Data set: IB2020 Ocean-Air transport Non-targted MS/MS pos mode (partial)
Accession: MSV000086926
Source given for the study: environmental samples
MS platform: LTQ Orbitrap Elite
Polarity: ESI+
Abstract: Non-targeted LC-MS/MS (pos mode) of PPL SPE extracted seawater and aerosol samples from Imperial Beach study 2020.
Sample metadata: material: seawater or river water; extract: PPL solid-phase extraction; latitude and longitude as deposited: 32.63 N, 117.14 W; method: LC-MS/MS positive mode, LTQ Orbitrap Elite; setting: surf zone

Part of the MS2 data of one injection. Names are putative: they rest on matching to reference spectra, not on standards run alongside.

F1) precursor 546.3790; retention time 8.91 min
# Dominant (>60%)
546.3744 [precursor]
# Minor (5-25%)
104.1064 132.1013 [C6H14NO2+] 236.1483 [C10H22NO5+]
# Trace (<5%)
86.0959 100.1114 [C6H14N+] 144.1013 [C7H14NO2+] 162.1122 [C7H16NO3+] 218.1377 [C10H20NO4+] 385.2719 [C25H37O3+] 444.3293 [C24H46NO6+] 528.3608
Best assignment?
Level 3: LDGTS 22:6 | C32H51NO6 | [M+H]+.

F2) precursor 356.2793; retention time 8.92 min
# Dominant (>60%)
158.1168 [C8H16NO2+] 176.1273 [C8H18NO3+]
# Major (25-60%)
140.1063 [C8H14NO+]
# Minor (5-25%)
141.0903 338.2676 [C20H36NO3+ (H2O lost)] 356.2786 [precursor]
# Trace (<5%)
95.0849 99.0799 123.0797 [C8H11O+]
What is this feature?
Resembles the [M+H]+ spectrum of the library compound (CC(C)CC1NC(=O)CCCCCCCC(C)OC(=O)CC1O, m/z 328.2482); the precursor differs by +C2H4. 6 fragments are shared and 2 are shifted. Ion C20H38NO4+, neutral C20H37NO4. Treat the relationship as a lead only.

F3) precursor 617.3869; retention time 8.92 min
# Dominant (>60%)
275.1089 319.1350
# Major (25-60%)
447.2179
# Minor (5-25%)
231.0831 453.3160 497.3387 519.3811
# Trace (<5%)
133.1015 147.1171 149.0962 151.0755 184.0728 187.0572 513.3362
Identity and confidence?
Not annotated.

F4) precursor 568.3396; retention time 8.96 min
# Dominant (>60%)
184.0732 [C5H15NO4P+]
# Minor (5-25%)
60.0497 104.1071 [C5H14NO+] 105.9980 119.0286 139.0779 285.8147 298.9135 361.7329 388.0925 401.9568 443.3859
What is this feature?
Fragments are those of a lysophosphatidylcholine. Mass fits LPC 22:6, C30H50NO7P, as [M+H]+.

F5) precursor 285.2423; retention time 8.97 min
# Dominant (>60%)
285.2415 [precursor]
# Minor (5-25%)
57.0695 [C4H9+] 71.0851 [C5H11+] 81.0694 [C6H9+] 85.1006 [C6H13+] 95.0849 [C7H11+] 109.1006 [C8H13+] 123.1163 [C9H15+] 211.2048 [C14H27O+ (C3H6O2 lost)] 229.2154 [C14H29O2+ (C3H4O lost)]
# Trace (<5%)
69.0695 [C5H9+] 83.0849 [C6H11+] 97.1006 [C7H13+] 111.1163 [C8H15+]
Which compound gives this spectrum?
The ion is C17H33O3+.

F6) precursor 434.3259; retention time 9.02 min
# Dominant (>60%)
112.1116 [C7H14N+] 434.3251 [precursor]
# Major (25-60%)
416.3147 [C26H42NO3+ (H2O lost)]
# Trace (<5%)
177.1268 [C12H17O+] 266.2104 284.2211 398.3047 [C26H40NO2+ (2 H2O lost)] 407.1158 412.1225 417.3184 430.1338
Annotation?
The ion is C26H44NO4+. Class: Steroids and steroid derivatives.

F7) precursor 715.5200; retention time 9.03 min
# Dominant (>60%)
59.0487 [C3H7O+] 117.0904 [C6H13O2+]
# Minor (5-25%)
99.0798 [C6H11O+] 104.1061 115.0741 [C6H11O2+] 157.0994 163.1105 [C11H15O+] 175.1324 [C9H19O3+] 183.1176 195.0029 233.1742 [C12H25O4+] 311.1962 401.1743 417.1688
Which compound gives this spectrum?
Best structure, with high confidence: PPG (12), CC(O)COC(C)COC(C)COC(C)COC(C)COC(C)COC(C)COC(C)COC(C)COC(C)COC(C)COC(C)CO (C36H74O13, [M+H]+).
Possible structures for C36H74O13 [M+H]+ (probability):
  PPG (12), CC(O)COC(C)COC(C)COC(C)COC(C)COC(C)COC(C)COC(C)COC(C)COC(C)COC(C)COC(C)CO, p=0.92
  not listed, p=0.08

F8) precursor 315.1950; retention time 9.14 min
# Dominant (>60%)
187.1111 [C13H15O+] 315.1944 [precursor]
# Minor (5-25%)
269.1891 [C19H25O+ (CH2O2 lost)]
# Trace (<5%)
199.1111 [C14H15O+] 213.1265 [C15H17O+] 227.1423 [C16H19O+ (C4H8O2 lost)] 227.1773 273.1474 [C17H21O3+ (C3H6 lost)] 297.1840
Identity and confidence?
[M+H]+ of 1,4a-dimethyl-9-oxo-7-propan-2-yl-3,4,10,10a-tetrahydro-2H-phenanthrene-1-carboxylic acid (C20H26O3); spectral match. CC(C)c1ccc2c(c1)C(=O)CC1C(C)(C(=O)O)CCCC21C

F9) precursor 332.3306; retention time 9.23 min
# Dominant (>60%)
332.3297 [precursor]
# Minor (5-25%)
91.0536 [C7H7+] 240.2677 [C16H34N+ (C7H8 lost)]
# Trace (<5%)
241.2710
Best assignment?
Benzyl-dimethyl-tetradecylammonium, CCCCCCCCCCCCCC[N+](C)(C)Cc1ccccc1 or a close isomer (C23H42N, [M]+).
Possible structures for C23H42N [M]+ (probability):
  Benzyl-dimethyl-tetradecylammonium, CCCCCCCCCCCCCC[N+](C)(C)Cc1ccccc1, p=0.97
  not listed, p=0.03

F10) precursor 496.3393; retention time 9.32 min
# Dominant (>60%)
184.0723 [C5H15NO4P+]
# Major (25-60%)
104.1063 [C5H14NO+]
# Minor (5-25%)
478.3262 [C24H49NO6P+ (H2O lost)] 496.3459
# Trace (<5%)
86.0958 258.1084 313.2720
What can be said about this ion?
lysophosphatidylcholine; LPC 16:0; C24H50NO7P; [M+H]+.

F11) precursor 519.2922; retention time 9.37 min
# Dominant (>60%)
519.2905 [precursor]
# Minor (5-25%)
429.2594 [C24H38NaO5+ (C3H6O3 lost)] 501.2801 [C27H42NaO7+ (H2O lost)]
# Trace (<5%)
291.1183 [C14H20NaO5+] 303.1552 [C16H24NaO4+] 375.1765 [C19H28NaO6+] 393.1871 [C19H30NaO7+] 394.1911 411.2495 430.2632 483.2734 502.2828
Identity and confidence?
Ion C27H44NaO8+, likely [M+Na]+ of C27H44O8; structure open.

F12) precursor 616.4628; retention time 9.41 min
# Dominant (>60%)
89.0591 [C4H9O2+] 133.0853 [C6H13O3+]
# Minor (5-25%)
57.0694 [C4H9+] 71.0850 [C5H11+] 85.1006 [C6H13+] 87.0435 [C4H7O2+] 107.0698 [C4H11O3+] 131.0696 [C6H11O3+] 177.1114 [C8H17O4+] 518.3822
# Trace (<5%)
83.0850 99.1164 117.0902 [C6H13O2+] 141.1633 [C10H21+]
Identity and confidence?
Ion C30H66NO11+, likely [M+NH4]+ of C30H62O11; structure open. Class: Organooxygen compounds.
Possible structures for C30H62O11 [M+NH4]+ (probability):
  CCCCCCCCCCOCCOCCOCCOCCOCCOCCOCCOCCOCCOCCO, p=0.46
  not listed, p=0.54

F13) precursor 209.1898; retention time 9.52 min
# Dominant (>60%)
209.1891 [precursor]
# Minor (5-25%)
125.0956 [C8H13O+ (C6H12 lost)] 153.1267 [C10H17O+ (C4H8 lost)] 167.1423 [C11H19O+ (C3H6 lost)]
# Trace (<5%)
83.0486 [C5H7O+] 95.0847 [C7H11+] 111.0798 [C7H11O+ (C7H14 lost)] 135.1162 [C10H15+ (C4H10O lost)] 139.1115 [C9H15O+ (C5H10 lost)] 163.1114 167.0842 181.0999 191.1423 194.1083
Identity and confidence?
The ion is C14H25O+. Class: Organooxygen compounds.
Possible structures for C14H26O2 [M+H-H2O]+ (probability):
  2,4,7,9-Tetramethyl-5-decyne-4,7-diol, CC(C)CC(C)(O)C#CC(C)(O)CC(C)C, p=0.20
  not listed, p=0.80

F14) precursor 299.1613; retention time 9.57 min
# Dominant (>60%)
199.0719 [C6H16O5P+ from *OP(=O)(O)OCCOCCCC]
# Major (25-60%)
101.0954 [C6H13O+ from *CCOCCCC] 143.0096 [C2H8O5P+] 299.1627 [precursor]
# Minor (5-25%)
55.0537 [C4H7+] 57.0694 [C4H9+ from *CCCC] 83.0849 [C6H11+] 98.9835 [H4O4P+] 124.9991 281.1887
# Trace (<5%)
142.1216 239.1779 243.0980 [C8H20O6P+ from *OCCOP(=O)(O)OCCOCCCC] 281.1528
Annotation?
Neutral formula C12H27O6P ([M+H]+); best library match Bis(2-butoxyethyl) hydrogen phosphate, SMILES CCCCOCCOP(=O)(O)OCCOCCCC.

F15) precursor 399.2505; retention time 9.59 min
# Dominant (>60%)
199.0723 [C6H16O5P+]
# Major (25-60%)
101.0955 [C6H13O+] 143.0099 [C2H8O5P+]
# Minor (5-25%)
57.0695 [C4H9+] 83.0850 [C6H11+] 89.0591 98.9836 [H4O4P+] 124.9993 [C2H6O4P+] 133.0854 231.0621 299.1608 [C12H28O6P+]
# Trace (<5%)
55.0539 169.0257 243.0978 [C8H20O6P+]
Identity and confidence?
[M+H]+ of Tri(butoxyethyl)phosphate (C18H39O7P); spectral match. CCCCOCCOP(=O)(OCCOCCCC)OCCOCCCC

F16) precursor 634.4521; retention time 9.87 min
# Dominant (>60%)
89.0591 [C4H9O2+ from *CCOCCO] 133.0852 [C6H13O3+ from *CCOCCOCCO] 291.2306 [C19H31O2+ from *CCOCCOc1ccc(CCCCCCCCC)cc1]
# Major (25-60%)
247.2046 [C17H27O+ from *CCOc1ccc(CCCCCCCCC)cc1]
# Minor (5-25%)
71.0850 [C5H11+ from *CCCCC] 85.1006 [C6H13+ from *CCCCCC] 87.0435 [C4H7O2+] 121.0641 [C8H9O+] 147.0797 [C10H11O+] 165.0902 [C10H13O2+] 177.1113 [C8H17O4+ from *CCOCCOCCOCCO] 209.1162 [C12H17O3+] 248.2080 292.2338
What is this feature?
C33H60O10, seen as [M+NH4]+. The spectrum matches Nonoxynol-9, CCCCCCCCCc1ccc(OCCOCCOCCOCCOCCOCCOCCOCCOCCO)cc1 (MSI level 2).

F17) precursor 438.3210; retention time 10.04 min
# Dominant (>60%)
343.2619 [C23H35O2+ (C2H9NO3 lost)] 361.2728 [C23H37O3+ (C2H7NO2 lost)] 378.2990 [C23H40NO3+ (C2H4O2 lost)]
# Major (25-60%)
87.0435 [C4H7O2+] 121.1007 [C9H13+] 135.1163 [C10H15+] 153.1267 [C10H17O+] 161.1317 [C12H17+] 283.2412 318.2783 [C21H36NO+] 325.2508 [C23H33O+] 360.2889 [C23H38NO2+ (C2H6O3 lost)] 402.2986 [C25H40NO3+ (2 H2O lost)] 420.3087 [C25H42NO4+ (H2O lost)]
Best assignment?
The ion is C25H44NO5+.

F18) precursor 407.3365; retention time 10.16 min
# Dominant (>60%)
89.0591 133.0853
# Minor (5-25%)
57.0694 [C4H9+] 71.0850 [C5H11+] 85.1006 [C6H13+] 107.0696 151.0959 [C6H15O4+] 177.1112 239.1475 [C10H23O6+]
# Trace (<5%)
90.0623 97.1005 [C7H13+] 130.0857 134.0883 195.1221 [C8H19O5+]
What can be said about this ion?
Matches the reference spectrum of Laureth-5. Formula C22H46O6, ion [M+H]+, structure CCCCCCCCCCCCOCCOCCOCCOCCOCCO. Branching and double-bond position are not determined by this spectrum.

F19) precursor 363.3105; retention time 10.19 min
# Dominant (>60%)
89.0592
# Major (25-60%)
133.0853
# Minor (5-25%)
57.0695 [C4H9+] 71.0851 [C5H11+] 85.1006 [C6H13+] 107.0696 [C4H11O3+] 151.0957 [C6H15O4+] 177.1115 195.1222 [C8H19O5+]
# Trace (<5%)
73.0644 [C4H9O+] 83.0850 [C6H11+] 97.1006 [C7H13+] 99.1162 [C7H15+] 130.0853
What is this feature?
Formula C20H42O5, ion [M+H]+. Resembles 3,6,9,12-Tetraoxatetracosan-1-ol (C(CCC)CCCCCCCCOCCOCCOCCOCCO) but not peak for peak; possibly an isomer. The spectrum does not place double bonds or branches.

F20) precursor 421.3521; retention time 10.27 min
# Dominant (>60%)
89.0591 133.0853
# Minor (5-25%)
57.0695 [C4H9+] 71.0850 [C5H11+] 85.1006 [C6H13+] 107.0697 151.0958 [C6H15O4+] 177.1114 195.1222 [C8H19O5+] 239.1478 [C10H23O6+] 341.2646
# Trace (<5%)
111.1161 [C8H15+] 130.0855 227.1993
Identity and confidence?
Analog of Laureth-5 (CCCCCCCCCCCCOCCOCCOCCOCCOCCO); mass difference +14.0157, +CH2. (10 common, 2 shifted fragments) Formula C23H48O6, [M+H]+. Suggests one more CH2 (methylated form or homolog). Treat the relationship as a lead only.
